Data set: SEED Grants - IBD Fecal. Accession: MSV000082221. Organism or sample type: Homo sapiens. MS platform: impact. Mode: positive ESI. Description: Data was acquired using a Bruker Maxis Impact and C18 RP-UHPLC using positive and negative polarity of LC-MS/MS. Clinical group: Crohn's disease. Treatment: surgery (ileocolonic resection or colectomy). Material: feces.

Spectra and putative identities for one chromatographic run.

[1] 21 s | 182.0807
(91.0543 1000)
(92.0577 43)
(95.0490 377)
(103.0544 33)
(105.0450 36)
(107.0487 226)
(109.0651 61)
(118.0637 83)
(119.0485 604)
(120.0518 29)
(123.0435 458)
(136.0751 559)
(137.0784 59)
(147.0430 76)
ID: Level 2: Tyrosine | C9H11NO3 | [M+H]+ | NC(Cc1ccc(O)cc1)C(=O)O No standard was run, so an isomer is possible.
Annotated peaks: 147.0430: C9H7O2+ (H2O + NH3 lost); 136.0751: C8H10NO+ tyrosine immonium; 123.0435: C7H7O2+ (C2H5NO lost); 119.0485: C8H7O+ (CH5NO2 lost); 109.0651: C7H9O+ (piece *Cc1ccc(O)cc1); 107.0487: C7H7O+ hydroxybenzyl; 103.0544: C8H7+ (CH5NO3 lost); 95.0490: C6H7O+ (piece *c1ccc(O)cc1); 91.0543: C7H7+ benzyl/tropylium

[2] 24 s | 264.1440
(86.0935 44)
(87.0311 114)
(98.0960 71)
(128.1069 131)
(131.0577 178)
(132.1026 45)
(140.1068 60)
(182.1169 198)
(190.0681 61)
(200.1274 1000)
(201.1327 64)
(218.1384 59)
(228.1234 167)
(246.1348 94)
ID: Ion C11H22NO6+, likely [M+H]+ of C11H21NO6; structure open.
Ranked candidates for C11H21NO6 [M+H]+: 19% CC(C)CC(NCC(=O)C(O)C(O)CO)C(=O)O; 16% CC(C)CC(NCC1(O)OCC(O)C1O)C(=O)O (in silico); 65% not listed
Annotated peaks: 218.1384: C10H20NO4+ (CH2O2 lost); 200.1274: C10H18NO3+ (CH2O2 + H2O lost); 182.1169: C10H16NO2+ (CH6O4 lost); 140.1068: C8H14NO+; 128.1069: C7H14NO+; 98.0960: C6H12N+

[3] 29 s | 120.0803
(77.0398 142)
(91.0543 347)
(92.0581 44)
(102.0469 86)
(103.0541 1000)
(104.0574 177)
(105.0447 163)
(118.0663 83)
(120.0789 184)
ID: The ion is C8H10N+.
Annotated peaks: 103.0541: C8H7+ (NH3 lost); 91.0543: C7H7+ (CH3N lost)

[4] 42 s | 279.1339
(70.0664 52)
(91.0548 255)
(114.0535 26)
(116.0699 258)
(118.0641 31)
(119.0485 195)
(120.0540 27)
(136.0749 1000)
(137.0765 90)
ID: Neutral formula C14H18N2O4 ([M+H]+); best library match tyrosyl-proline, SMILES c1(O)ccc(CC(N)C(=O)N2CCCC2C(=O)O)cc1. No standard was run, so an isomer is possible.
Annotated peaks: 136.0749: C8H10NO+ tyrosine immonium; 119.0485: C8H7O+; 118.0641: C8H8N+; 116.0699: C5H10NO2+ (piece *N1CCCC1C(=O)O); 91.0548: C7H7+ benzyl/tropylium

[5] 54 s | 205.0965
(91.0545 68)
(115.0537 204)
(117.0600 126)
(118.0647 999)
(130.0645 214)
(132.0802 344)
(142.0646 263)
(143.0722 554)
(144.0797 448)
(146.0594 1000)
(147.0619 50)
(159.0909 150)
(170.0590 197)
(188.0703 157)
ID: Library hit: Tryptophan; C11H12N2O2; [M+H]+; NC(Cc1c[nH]c2ccccc12)C(=O)O.
Annotated peaks: 188.0703: C11H10NO2+ (NH3 lost); 170.0590: C11H8NO+ (H2O + NH3 lost); 159.0909: C10H11N2+ tryptophan immonium; 146.0594: C9H8NO+ (C2H5NO lost); 144.0797: C10H10N+ (CH3NO2 lost); 143.0722: C10H9N+•; 142.0646: C10H8N+ (CH5NO2 lost); 132.0802: C9H10N+ (piece *Cc1c[nH]c2ccccc12); 130.0645: C9H8N+ indolylmethyl (quinolinium); 118.0647: C8H8N+ (piece *c1c[nH]c2ccccc12); 115.0537: C9H7+ (C2H6N2O2 lost); 91.0545: C7H7+

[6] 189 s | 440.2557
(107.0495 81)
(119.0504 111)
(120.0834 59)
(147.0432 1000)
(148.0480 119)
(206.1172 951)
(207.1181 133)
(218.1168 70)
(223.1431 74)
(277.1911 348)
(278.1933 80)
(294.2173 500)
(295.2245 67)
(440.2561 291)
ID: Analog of Dicoumaroyl Spermidine (O=C(C=Cc1ccc(O)cc1)NCCCCNCCCNC(=O)C=Cc1ccc(O)cc1); mass difference +2.0157, +H2. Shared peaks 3, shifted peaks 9. Ion C25H34N3O4+, neutral C25H33N3O4. Probably two more hydrogens (a reduced form); the site is not known. Treat the relationship as a lead only.
Annotated peaks: 440.2561: precursor; 294.2173: C16H28N3O2+; 277.1911: C16H25N2O2+; 223.1431: C12H19N2O2+; 206.1172: C12H16NO2+; 147.0432: C9H7O2+

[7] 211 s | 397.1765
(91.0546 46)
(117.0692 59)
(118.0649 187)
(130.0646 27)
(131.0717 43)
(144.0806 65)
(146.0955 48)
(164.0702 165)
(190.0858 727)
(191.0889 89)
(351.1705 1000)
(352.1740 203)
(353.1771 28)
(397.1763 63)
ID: [M+H]+, C22H24N2O5, O=C(O)CN1C(=O)C(NC(CCc2ccccc2)C(=O)O)CCc2ccccc21, Benazeprilat [level 2].
Annotated peaks: 397.1763: precursor; 351.1705: C21H23N2O3+ (CH2O2 lost); 190.0858: C11H12NO2+; 164.0702: C9H10NO2+; 146.0955: C10H12N+; 144.0806: C10H10N+; 130.0646: C9H8N+; 118.0649: C8H8N+; 117.0692: C9H9+; 91.0546: C7H7+ benzyl/tropylium

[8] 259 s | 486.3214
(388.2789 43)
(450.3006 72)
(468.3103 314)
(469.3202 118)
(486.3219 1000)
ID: The ion is C29H44NO5+.
Ranked candidates for C29H43NO5 [M+H]+: 36% CC12CCC3C(CCC4(O)CC(O)CCC34C=NC3CCCCC3)C1(O)CCC2C1=CC(=O)OC1; 20% CC1CC(=O)C2CC(O)C3C(C)(CC45OC(=O)CC3(C)C4(C)CCC34CC(C)CC(CN35)O4)C2C1; 4% CC1CC2CN3C4C(C(C)CC3(C1)O2)C1(C)C(=O)OC4C2(C)C3CC(C)C(O)CC3C(C)C(=O)C12; 40% not listed
Annotated peaks: 486.3219: precursor; 468.3103: C29H42NO4+ (H2O lost); 450.3006: C29H40NO3+ (2 H2O lost)

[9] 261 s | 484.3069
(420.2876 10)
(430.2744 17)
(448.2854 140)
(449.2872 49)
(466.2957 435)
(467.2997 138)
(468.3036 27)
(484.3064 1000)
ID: Ion C29H42NO5+, likely [M+H]+ of C29H41NO5; structure open.
Ranked candidates for C29H41NO5 [M+H]+: 13% CC1CC(=O)C2CC(=O)C3C(C)(CC45OC(=O)CC3(C)C4(C)CCC34CC(C)CC(CN35)O4)C2C1 (in silico); 6% C=C1CC2C(CC(=O)C3C2(C)CC24OC(=O)CC3(C)C2(C)CCC23CC(C)CC(CN24)O3)CC1O; 81% not listed
Annotated peaks: 484.3064: precursor; 466.2957: C29H40NO4+ (H2O lost)

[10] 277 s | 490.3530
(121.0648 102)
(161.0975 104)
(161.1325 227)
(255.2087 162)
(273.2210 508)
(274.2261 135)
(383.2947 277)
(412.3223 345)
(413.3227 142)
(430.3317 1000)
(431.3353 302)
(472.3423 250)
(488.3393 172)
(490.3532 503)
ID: Ion C29H48NO5+, likely [M+H]+ of C29H47NO5; structure open.
Ranked candidates for C29H47NO5 [M+H]+: 15% CC(=O)OC1CC(CO)CNC12OC1CC3C4CCC5CC(O)CCC5(C)C4CCC3(C)C1C2C (in silico); 3% CC(=O)OC1CCC2(C)C(CCC3C2CCC2(C)C3CC3OC4(NCC(CO)CC4O)C(C)C32)C1 (in silico); 82% not listed
Annotated peaks: 490.3532: precursor; 472.3423: C29H46NO4+ (H2O lost); 430.3317: C27H44NO3+ (C2H4O2 lost); 383.2947: C26H39O2+; 273.2210: C19H29O+; 255.2087: C19H27+; 161.1325: C12H17+; 121.0648: C8H9O+

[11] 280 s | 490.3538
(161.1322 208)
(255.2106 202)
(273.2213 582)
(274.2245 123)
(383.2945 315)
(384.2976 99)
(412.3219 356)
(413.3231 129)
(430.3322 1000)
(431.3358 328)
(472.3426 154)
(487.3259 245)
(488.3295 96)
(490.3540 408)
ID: Ion C29H48NO5+, likely [M+H]+ of C29H47NO5; structure open. Class: Steroids and steroid derivatives.
Ranked candidates for C29H47NO5 [M+H]+: 15% CC(=O)OC1CC(CO)CNC12OC1CC3C4CCC5CC(O)CCC5(C)C4CCC3(C)C1C2C (in silico); 3% CC(=O)OC1CCC2(C)C(CCC3C2CCC2(C)C3CC3OC4(NCC(CO)CC4O)C(C)C32)C1 (in silico); 82% not listed
Annotated peaks: 490.3540: precursor; 472.3426: C29H46NO4+ (H2O lost); 430.3322: C27H44NO3+ (C2H4O2 lost); 383.2945: C26H39O2+; 273.2213: C19H29O+; 255.2106: C19H27+; 161.1322: C12H17+

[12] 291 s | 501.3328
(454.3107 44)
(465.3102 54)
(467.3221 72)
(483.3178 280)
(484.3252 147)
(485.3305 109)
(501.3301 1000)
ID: No annotation.

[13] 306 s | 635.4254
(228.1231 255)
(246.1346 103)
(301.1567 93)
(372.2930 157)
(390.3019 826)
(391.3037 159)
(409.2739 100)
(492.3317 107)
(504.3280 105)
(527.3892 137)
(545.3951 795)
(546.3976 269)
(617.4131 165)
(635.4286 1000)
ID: No confident match or formula.

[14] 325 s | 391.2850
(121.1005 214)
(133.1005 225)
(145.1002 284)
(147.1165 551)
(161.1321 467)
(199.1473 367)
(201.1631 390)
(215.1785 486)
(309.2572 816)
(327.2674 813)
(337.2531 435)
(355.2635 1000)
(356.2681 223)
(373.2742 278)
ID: Level 2: 12-Ketolithocholic acid | C24H38O4 | [M+H]+ | OC(=O)CCC(C)C1CCC2C3CCC4CC(O)CCC4(C)C3CC(=O)C12C.
Annotated peaks: 373.2742: C24H37O3+ (H2O lost); 355.2635: C24H35O2+ (2 H2O lost); 337.2531: C24H33O+ (3 H2O lost); 327.2674: C23H35O+ (CH2O2 + H2O lost); 309.2572: C23H33+ (CH6O4 lost); 215.1785: C16H23+; 201.1631: C15H21+; 199.1473: C15H19+; 161.1321: C12H17+; 147.1165: C11H15+; 145.1002: C11H13+; 133.1005: C10H13+; 121.1005: C9H13+

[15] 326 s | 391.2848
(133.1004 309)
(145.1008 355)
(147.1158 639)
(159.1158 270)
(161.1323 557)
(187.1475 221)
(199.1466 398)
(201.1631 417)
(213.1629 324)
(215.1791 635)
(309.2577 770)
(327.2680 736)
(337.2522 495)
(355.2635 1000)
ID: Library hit: 12-Ketolithocholic acid; C24H38O4; [M+H]+; O=C1CC2C(CCC3CC(O)CCC32C)C2CCC(C(C)CCC(=O)O)C12C.
Annotated peaks: 355.2635: C24H35O2+ (2 H2O lost); 337.2522: C24H33O+ (3 H2O lost); 327.2680: C23H35O+ (CH2O2 + H2O lost); 309.2577: C23H33+ (CH6O4 lost); 215.1791: C16H23+; 213.1629: C16H21+; 201.1631: C15H21+; 199.1466: C15H19+; 187.1475: C14H19+; 161.1323: C12H17+; 159.1158: C12H15+; 147.1158: C11H15+; 145.1008: C11H13+; 133.1004: C10H13+

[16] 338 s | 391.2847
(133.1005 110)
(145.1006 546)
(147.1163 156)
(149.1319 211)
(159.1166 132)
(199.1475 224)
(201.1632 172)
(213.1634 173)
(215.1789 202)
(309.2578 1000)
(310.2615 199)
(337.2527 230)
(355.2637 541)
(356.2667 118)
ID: [M+H]+, C24H38O4, CC(CCC(=O)O)C1CCC2C3CCC4CC(O)CCC4(C)C3CC(=O)C12C, 12-Ketolithocholic acid [level 2].
Annotated peaks: 355.2637: C24H35O2+ (2 H2O lost); 337.2527: C24H33O+ (3 H2O lost); 309.2578: C23H33+ (CH6O4 lost); 215.1789: C16H23+; 213.1634: C16H21+; 201.1632: C15H21+; 199.1475: C15H19+; 159.1166: C12H15+; 149.1319: C11H17+; 147.1163: C11H15+; 145.1006: C11H13+; 133.1005: C10H13+

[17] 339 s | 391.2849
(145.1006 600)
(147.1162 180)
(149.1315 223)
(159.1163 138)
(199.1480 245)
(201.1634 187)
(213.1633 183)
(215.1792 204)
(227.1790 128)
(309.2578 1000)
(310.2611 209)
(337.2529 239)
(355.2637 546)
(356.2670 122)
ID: Putatively 12-Ketolithocholic acid (C24H38O4, [M+H]+): C12CCC3CC(O)CCC3(C)C1CC(=O)C1(C)C(C(C)CCC(=O)O)CCC21.
Annotated peaks: 355.2637: C24H35O2+ (2 H2O lost); 337.2529: C24H33O+ (3 H2O lost); 309.2578: C23H33+ (CH6O4 lost); 227.1790: C17H23+; 215.1792: C16H23+; 213.1633: C16H21+; 201.1634: C15H21+; 199.1480: C15H19+; 159.1163: C12H15+; 149.1315: C11H17+; 147.1162: C11H15+; 145.1006: C11H13+

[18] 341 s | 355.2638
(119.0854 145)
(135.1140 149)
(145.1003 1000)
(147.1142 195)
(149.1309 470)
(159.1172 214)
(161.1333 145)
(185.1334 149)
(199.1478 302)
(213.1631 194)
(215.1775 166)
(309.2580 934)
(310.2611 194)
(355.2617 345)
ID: The ion is C24H35O2+. Class: Steroids and steroid derivatives. May be an in-source fragment.
Annotated peaks: 355.2617: precursor; 309.2580: C23H33+ (CH2O2 lost); 213.1631: C16H21+; 199.1478: C15H19+; 159.1172: C12H15+; 145.1003: C11H13+; 119.0854: C9H11+

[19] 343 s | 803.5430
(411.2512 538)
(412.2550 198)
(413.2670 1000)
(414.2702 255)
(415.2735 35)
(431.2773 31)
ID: The ion is C48H76NaO8+.
Annotated peaks: 413.2670: C26H37O4+

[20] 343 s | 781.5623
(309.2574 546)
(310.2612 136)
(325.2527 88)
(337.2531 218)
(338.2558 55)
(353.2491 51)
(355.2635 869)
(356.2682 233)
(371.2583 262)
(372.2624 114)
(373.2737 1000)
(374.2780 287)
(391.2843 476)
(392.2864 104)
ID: The ion is C48H77O8+. Class: Steroids and steroid derivatives.
Annotated peaks: 391.2843: C24H39O4+; 373.2737: C24H37O3+; 371.2583: C24H35O3+; 355.2635: C24H35O2+; 337.2531: C24H33O+; 325.2527: C23H33O+; 309.2574: C23H33+

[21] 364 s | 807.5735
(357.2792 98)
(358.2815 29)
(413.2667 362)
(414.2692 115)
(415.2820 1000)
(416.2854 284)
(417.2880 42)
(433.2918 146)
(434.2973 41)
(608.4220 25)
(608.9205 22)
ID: The ion is C48H80NaO8+. Class: Steroids and steroid derivatives.
Annotated peaks: 357.2792: C24H37O2+

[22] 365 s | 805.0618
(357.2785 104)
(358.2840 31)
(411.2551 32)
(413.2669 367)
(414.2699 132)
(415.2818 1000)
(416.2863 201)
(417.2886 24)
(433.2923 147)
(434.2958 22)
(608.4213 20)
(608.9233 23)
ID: No confident match or formula.

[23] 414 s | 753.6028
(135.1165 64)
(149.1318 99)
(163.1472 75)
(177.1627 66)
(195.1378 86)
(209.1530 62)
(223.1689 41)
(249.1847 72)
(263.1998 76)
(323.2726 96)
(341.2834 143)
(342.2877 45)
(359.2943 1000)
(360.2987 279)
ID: The ion is C48H81O6+. Class: Steroids and steroid derivatives.
Annotated peaks: 359.2943: C24H39O2+; 341.2834: C24H37O+; 323.2726: C24H35+; 263.1998: C17H27O2+; 249.1847: C16H25O2+; 223.1689: C14H23O2+; 209.1530: C13H21O2+; 195.1378: C12H19O2+; 177.1627: C13H21+; 163.1472: C12H19+; 149.1318: C11H17+; 135.1165: C10H15+

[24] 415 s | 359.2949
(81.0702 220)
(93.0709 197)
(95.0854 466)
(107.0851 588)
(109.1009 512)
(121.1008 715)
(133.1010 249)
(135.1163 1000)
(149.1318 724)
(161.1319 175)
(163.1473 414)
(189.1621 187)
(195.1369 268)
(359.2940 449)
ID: The ion is C24H39O2+. Class: Steroids and steroid derivatives.
Annotated peaks: 359.2940: precursor; 195.1369: C12H19O2+; 163.1473: C12H19+; 161.1319: C12H17+; 149.1318: C11H17+; 135.1163: C10H15+; 133.1010: C10H13+; 121.1008: C9H13+; 109.1009: C8H13+; 107.0851: C8H11+; 95.0854: C7H11+; 81.0702: C6H9+
